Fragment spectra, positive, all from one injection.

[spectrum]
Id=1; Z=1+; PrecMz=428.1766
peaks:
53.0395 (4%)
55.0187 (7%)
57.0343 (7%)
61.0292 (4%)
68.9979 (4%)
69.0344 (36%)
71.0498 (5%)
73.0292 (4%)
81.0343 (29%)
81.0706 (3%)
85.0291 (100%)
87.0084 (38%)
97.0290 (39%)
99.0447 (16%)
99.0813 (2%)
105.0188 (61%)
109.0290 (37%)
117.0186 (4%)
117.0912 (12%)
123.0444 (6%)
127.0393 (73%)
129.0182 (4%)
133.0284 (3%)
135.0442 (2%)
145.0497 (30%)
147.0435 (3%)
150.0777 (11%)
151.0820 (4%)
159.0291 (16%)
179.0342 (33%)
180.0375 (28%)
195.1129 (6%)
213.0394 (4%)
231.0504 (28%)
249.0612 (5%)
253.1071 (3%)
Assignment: Likely formula C16H26O12 ([M+NH4]+, ion C16H30NO12+). Confidence 0.97. Energy setting: 27.5.

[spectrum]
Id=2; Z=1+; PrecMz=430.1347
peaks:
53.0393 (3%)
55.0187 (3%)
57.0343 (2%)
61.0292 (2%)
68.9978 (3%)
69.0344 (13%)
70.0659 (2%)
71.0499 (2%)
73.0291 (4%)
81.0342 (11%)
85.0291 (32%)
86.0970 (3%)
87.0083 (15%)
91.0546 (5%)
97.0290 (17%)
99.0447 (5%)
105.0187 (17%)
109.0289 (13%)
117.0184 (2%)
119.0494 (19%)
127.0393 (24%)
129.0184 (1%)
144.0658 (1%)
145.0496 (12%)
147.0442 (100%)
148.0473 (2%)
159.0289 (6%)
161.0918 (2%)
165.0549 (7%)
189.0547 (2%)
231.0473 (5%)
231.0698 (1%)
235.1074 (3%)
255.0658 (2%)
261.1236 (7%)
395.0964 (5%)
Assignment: Likely formula C18H20O11 ([M+NH4]+, ion C18H24NO11+). Class: Organooxygen compounds. Confidence 0.99. Energy setting: 27.5.
Candidates for C18H20O11 [M+NH4]+, with the chance of each: O=C(O)C=Cc1ccc(OC2OC(COC(=O)CC(=O)O)C(O)C(O)C2O)cc1 (in silico) 19%; not listed 81%

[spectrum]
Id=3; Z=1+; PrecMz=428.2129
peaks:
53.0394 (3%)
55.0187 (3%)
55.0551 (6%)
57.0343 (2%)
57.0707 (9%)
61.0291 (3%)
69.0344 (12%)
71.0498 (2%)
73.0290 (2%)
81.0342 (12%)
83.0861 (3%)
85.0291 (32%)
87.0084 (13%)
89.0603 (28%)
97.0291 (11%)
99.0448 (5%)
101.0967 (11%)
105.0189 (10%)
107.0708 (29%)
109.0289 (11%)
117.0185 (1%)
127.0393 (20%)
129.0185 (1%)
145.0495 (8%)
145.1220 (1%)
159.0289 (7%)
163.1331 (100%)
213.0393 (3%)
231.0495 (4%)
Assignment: Likely formula C17H30O11 ([M+NH4]+, ion C17H34NO11+). Class: Organooxygen compounds. Confidence 0.99. Energy setting: 27.5.
Candidates for C17H30O11 [M+NH4]+, with the chance of each: CCCCOCCOCCOC1OC(COC(=O)CC(=O)O)C(O)C(O)C1O (in silico) 22%; not listed 78%

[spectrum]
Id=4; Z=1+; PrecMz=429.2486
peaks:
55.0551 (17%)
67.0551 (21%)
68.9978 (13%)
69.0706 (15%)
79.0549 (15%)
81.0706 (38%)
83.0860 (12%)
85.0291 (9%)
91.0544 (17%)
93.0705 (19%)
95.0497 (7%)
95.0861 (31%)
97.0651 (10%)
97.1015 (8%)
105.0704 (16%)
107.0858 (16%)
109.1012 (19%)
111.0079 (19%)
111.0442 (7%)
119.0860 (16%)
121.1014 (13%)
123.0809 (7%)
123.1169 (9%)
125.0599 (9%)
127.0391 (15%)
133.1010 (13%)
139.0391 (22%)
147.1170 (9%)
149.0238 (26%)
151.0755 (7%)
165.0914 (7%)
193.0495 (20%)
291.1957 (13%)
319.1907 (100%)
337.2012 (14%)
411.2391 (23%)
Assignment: Ion formula probably C22H37O8+. Confidence 0.89. Energy setting: 27.5.

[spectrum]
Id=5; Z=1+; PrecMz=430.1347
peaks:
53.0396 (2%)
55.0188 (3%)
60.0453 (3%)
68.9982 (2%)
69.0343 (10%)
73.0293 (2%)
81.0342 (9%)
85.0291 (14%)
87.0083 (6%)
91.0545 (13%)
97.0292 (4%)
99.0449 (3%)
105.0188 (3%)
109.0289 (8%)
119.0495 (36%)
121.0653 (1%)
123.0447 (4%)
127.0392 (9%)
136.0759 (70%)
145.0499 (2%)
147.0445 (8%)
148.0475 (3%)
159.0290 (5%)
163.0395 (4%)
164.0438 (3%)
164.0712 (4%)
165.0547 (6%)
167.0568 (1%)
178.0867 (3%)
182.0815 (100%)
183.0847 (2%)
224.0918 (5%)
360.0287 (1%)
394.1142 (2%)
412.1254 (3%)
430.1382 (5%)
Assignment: The ion is C18H24NO11+. Class: Carboxylic acids and derivatives. Confidence 1.00. Energy setting: 27.5.

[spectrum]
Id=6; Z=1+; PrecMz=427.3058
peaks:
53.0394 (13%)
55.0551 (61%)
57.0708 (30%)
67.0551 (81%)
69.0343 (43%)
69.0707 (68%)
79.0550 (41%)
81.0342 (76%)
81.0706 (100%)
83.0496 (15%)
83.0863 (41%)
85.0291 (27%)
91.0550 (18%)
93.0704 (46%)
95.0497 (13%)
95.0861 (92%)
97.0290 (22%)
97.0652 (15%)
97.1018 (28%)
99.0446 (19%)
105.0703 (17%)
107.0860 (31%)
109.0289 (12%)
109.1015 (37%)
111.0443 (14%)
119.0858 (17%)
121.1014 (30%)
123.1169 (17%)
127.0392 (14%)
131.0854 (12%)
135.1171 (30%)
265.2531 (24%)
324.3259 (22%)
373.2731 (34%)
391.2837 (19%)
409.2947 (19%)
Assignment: The ion is C24H43O6+. Confidence 0.98. Energy setting: 27.5.

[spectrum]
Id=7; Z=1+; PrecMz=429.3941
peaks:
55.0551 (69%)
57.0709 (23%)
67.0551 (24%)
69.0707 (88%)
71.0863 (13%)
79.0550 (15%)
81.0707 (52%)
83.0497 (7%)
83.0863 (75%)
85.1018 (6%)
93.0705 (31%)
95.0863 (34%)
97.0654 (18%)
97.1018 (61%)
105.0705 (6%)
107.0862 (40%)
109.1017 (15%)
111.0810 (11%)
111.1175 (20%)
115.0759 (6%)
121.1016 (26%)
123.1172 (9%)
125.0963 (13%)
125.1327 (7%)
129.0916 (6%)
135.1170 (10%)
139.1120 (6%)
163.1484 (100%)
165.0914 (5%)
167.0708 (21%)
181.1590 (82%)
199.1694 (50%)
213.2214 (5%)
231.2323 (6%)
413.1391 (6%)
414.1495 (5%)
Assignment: Likely formula C26H52O4 ([M+H]+, ion C26H53O4+). Class: Fatty Acyls. Confidence 0.97. Energy setting: 27.5.

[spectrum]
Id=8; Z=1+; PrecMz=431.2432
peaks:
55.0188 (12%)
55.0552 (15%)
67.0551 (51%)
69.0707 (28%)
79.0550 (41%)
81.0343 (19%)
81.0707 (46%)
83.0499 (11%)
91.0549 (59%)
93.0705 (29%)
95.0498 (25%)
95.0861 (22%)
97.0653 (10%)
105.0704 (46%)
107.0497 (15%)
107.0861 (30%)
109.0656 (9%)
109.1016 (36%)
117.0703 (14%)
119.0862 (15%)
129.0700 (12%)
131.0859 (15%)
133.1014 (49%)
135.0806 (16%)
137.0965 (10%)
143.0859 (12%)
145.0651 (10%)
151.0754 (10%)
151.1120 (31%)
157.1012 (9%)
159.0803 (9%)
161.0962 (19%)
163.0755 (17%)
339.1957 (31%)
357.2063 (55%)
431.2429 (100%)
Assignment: The ion is C25H35O6+. Confidence 0.99. Energy setting: 27.5.

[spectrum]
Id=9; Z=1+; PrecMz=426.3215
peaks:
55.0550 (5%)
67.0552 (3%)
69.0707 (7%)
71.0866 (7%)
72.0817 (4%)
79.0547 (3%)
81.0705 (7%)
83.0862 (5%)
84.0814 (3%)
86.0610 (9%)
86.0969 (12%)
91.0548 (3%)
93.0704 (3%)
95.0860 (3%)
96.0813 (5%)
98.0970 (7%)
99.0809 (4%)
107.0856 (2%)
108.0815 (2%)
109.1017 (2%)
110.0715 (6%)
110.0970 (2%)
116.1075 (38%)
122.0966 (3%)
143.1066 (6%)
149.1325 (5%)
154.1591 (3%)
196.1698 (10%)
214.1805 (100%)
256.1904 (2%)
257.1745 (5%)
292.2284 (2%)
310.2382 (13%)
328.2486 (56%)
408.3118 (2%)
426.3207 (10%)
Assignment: Ion formula probably C24H44NO5+. Confidence 0.63. Energy setting: 27.5.

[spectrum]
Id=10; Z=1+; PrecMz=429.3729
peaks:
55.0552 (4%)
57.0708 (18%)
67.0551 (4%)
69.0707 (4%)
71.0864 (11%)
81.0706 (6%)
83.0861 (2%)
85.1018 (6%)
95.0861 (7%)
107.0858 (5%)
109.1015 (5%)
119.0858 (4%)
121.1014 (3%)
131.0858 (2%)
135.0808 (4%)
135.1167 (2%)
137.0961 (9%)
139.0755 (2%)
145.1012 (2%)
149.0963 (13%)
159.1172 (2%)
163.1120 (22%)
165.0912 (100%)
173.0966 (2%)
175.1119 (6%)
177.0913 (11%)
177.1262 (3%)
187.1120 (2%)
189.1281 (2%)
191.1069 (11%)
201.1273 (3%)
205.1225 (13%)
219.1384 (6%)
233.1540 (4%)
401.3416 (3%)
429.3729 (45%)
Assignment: The ion is C29H49O2+. Class: Prenol lipids. Confidence 0.99. Energy setting: 27.5.
Candidates, with the chance of each: Cc1c(C)c2c(c(C)c1O)C=CC(C)(CCCC(C)CCCC(C)CCCC(C)C)O2 as [M+H]+ 12%; Tocopherylquinone, CC1=C(C)C(=O)C(CCC(C)(O)CCCC(C)CCCC(C)CCCC(C)C)=C(C)C1=O as [M+H-H2O]+ 9%; Cc1c(C)c2c(c(C)c1O)CCC(C)(CCCC(C)CCCC(C)CCCC(C)(C)O)O2 as [M+H-H2O]+ 4%; 13-hydroxy-alpha-tocopherol, Cc1c(C)c2c(c(C)c1O)CCC(C)(CCCC(C)CCCC(C)CCCC(C)CO)O2 as [M+H-H2O]+ 3%; not listed 72%

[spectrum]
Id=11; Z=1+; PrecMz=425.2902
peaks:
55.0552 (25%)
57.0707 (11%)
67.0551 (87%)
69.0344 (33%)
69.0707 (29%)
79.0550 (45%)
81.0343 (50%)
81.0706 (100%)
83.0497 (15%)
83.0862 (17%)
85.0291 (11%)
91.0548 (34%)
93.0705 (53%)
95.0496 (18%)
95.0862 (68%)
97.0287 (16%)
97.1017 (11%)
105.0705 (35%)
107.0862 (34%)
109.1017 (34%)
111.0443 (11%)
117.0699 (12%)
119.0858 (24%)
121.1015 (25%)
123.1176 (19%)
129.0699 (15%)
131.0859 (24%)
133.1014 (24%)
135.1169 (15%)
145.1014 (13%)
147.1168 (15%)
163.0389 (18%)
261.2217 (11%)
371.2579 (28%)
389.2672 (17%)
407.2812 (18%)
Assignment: The ion is C24H41O6+. Confidence 1.00. Energy setting: 27.5.

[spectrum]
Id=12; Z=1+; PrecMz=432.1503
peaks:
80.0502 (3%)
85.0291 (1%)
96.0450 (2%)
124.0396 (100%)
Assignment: The ion is C18H26NO11+. Confidence 0.98. Energy setting: 27.5.

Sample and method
Study organism: Nephrolepis auriculata
Instrument: Q Exactive
Title: Reference metabolome of Nephrolepis auriculata, several tissues, redundant spectra removed
